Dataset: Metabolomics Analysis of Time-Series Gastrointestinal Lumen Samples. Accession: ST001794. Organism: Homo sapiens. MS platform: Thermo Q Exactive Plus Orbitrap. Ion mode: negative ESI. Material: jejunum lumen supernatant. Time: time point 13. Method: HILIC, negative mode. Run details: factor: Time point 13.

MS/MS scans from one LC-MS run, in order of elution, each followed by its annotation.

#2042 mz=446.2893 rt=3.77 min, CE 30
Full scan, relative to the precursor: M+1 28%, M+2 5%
446.2891 100 C26H40NO5- (precursor)
402.2996 3 C25H40NO3- (loss of CO2)
74.0231 55 C2H4NO2-
Likely formula C26H41NO5 ([M-H]-, ion C26H40NO5-). Likely class: Steroids and steroid derivatives.
Possible structures for C26H41NO5 [M-H]- (probability): 20% 7-oxo-glycolithocholate, CC(CCC(=O)NCC(=O)O)C1CCC2C3C(=O)CC4CC(O)CCC4(C)C3CCC12C | 5% CC(CCC(=O)NCC(=O)O)C1CCC2C3CCC4CC(=O)CCC4(C)C3CC(O)C12C (in silico) | 75% none of these

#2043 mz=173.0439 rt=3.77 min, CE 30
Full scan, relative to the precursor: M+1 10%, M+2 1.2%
173.0446 69 C7H9O5- (precursor)
155.0336 38 C7H7O4- (loss of H2O)
137.0230 38 C7H5O3- (loss of 2 H2O)
129.0540 84 C6H9O3- (loss of CO2)
111.0435 100 C6H7O2- (loss of CH2O3)
93.0334 7 C6H5O- (loss of CH4O4)
85.0641 86 C5H9O- (loss of C2O4)
63.0006 7
59.0124 10 C2H3O2-
Composition C7H9O5-; not identified further.

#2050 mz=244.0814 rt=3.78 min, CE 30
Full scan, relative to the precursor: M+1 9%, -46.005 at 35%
244.0805 27 C10H14NO6- (precursor)
200.0910 84 C9H14NO4- (loss of CO2)
156.1013 33 C8H14NO2- (loss of C2O4)
154.0857 4 C8H12NO2- (loss of C2H2O4)
138.0902 3
128.0699 100 C6H10NO2-
124.9783 4
115.0025 5 C4H3O4-
71.0122 5 C3H3O2-
58.0140 3
Composition C10H14NO6-; not identified further. Likely class: Carboxylic acids and derivatives.

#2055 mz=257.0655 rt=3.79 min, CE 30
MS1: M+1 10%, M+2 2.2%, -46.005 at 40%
257.0652 45 C11H13O7- (precursor)
236.0022 4
197.0449 5 C9H9O5- (loss of C2H4O2)
188.0637 4
181.0490 26 C9H9O4- (loss of C2H4O3)
167.0315 4
137.0589 100 C8H9O2-
125.0230 18 C6H5O3-
109.0645 17 C7H9O-
95.0488 11 C6H7O-
Composition C11H13O7-; not identified further.

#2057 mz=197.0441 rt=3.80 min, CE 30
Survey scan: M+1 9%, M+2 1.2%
197.0442 100 C9H9O5- (precursor)
179.0334 21 C9H7O4- (loss of H2O)
162.8374 4
154.0478 10
153.0541 79 C8H9O3- (loss of CO2)
135.0437 5 C8H7O2- (loss of CH2O3)
125.0228 6 C6H5O3- (loss of C3H4O2)
111.0441 5 C6H7O2- (loss of C3H2O3)
109.0643 14 C7H9O- (loss of C2O4)
72.9915 14 C2HO3-
Likely formula C9H10O5 ([M-H]-, ion C9H9O5-).

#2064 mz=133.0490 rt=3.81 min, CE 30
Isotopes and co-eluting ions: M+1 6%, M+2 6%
133.0491 13 C5H9O4- (precursor)
120.8436 11
87.0436 100 C4H7O2- (loss of CH2O2)
71.0112 12
64.8972 11
59.0121 13 C2H3O2- (loss of C3H6O2)
51.9529 12
Composition C5H9O4-; not identified further.

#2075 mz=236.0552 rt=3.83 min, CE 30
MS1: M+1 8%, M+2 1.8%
236.0552 41 C11H10NO5- (precursor)
208.1550 2
192.0651 100 C10H10NO3- (loss of CO2)
150.0548 14 C8H8NO2- (loss of C3H2O3)
148.0758 3
109.0283 3
Likely formula C11H11NO5 ([M-H]-, ion C11H10NO5-).
Possible structures for C11H11NO5 [M-H]- (probability): 17% 5-(dimethylcarbamoyl)benzene-1,3-dicarboxylic acid, CN(C)C(=O)c1cc(C(=O)O)cc(C(=O)O)c1 | 83% none of these

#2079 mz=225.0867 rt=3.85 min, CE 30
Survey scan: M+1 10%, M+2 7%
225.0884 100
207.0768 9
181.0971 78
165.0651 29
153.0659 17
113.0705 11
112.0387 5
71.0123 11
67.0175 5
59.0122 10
Not annotated.

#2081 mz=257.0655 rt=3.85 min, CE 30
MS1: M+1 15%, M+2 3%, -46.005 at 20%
257.0657 19 C11H13O7- (precursor)
197.0441 3
181.0492 29 C9H9O4- (loss of C2H4O3)
137.0591 100 C8H9O2-
125.0230 3
109.0644 9 C7H9O-
95.0484 18 C6H7O-
Composition C11H13O7-; not identified further.

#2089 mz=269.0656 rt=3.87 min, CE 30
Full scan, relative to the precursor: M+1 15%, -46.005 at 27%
269.0659 100 C12H13O7- (precursor)
258.8018 3
225.0765 5
195.0645 40 C10H11O4- (loss of C2H2O3)
72.9916 24 C2HO3-
66.9261 4
51.0544 3
Composition C12H13O7-; not identified further.

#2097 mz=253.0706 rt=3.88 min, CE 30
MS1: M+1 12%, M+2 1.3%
253.0701 100 C12H13O6- (precursor)
242.1833 4
209.0807 40 C11H13O4- (loss of CO2)
191.0699 16 C11H11O3- (loss of CH2O3)
179.0701 24 C10H11O3- (loss of C2H2O3)
176.8910 4
98.9450 3
72.9915 20 C2HO3-
64.0009 4
53.9448 3
Composition C12H13O6-; not identified further.

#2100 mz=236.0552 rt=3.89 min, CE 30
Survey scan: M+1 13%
236.0550 43 C11H10NO5- (precursor)
192.0651 100 C10H10NO3- (loss of CO2)
150.0545 5 C8H8NO2- (loss of C3H2O3)
84.0434 4
Likely formula C11H11NO5 ([M-H]-, ion C11H10NO5-).
Possible structures for C11H11NO5 [M-H]- (probability): 28% O=C(CN1C(=O)CCC1C(=O)O)c1ccco1 | 6% 1-(furan-2-carbonyl)-5-oxopiperidine-2-carboxylic acid, O=C1CCC(C(=O)O)N(C(=O)c2ccco2)C1 | 66% none of these
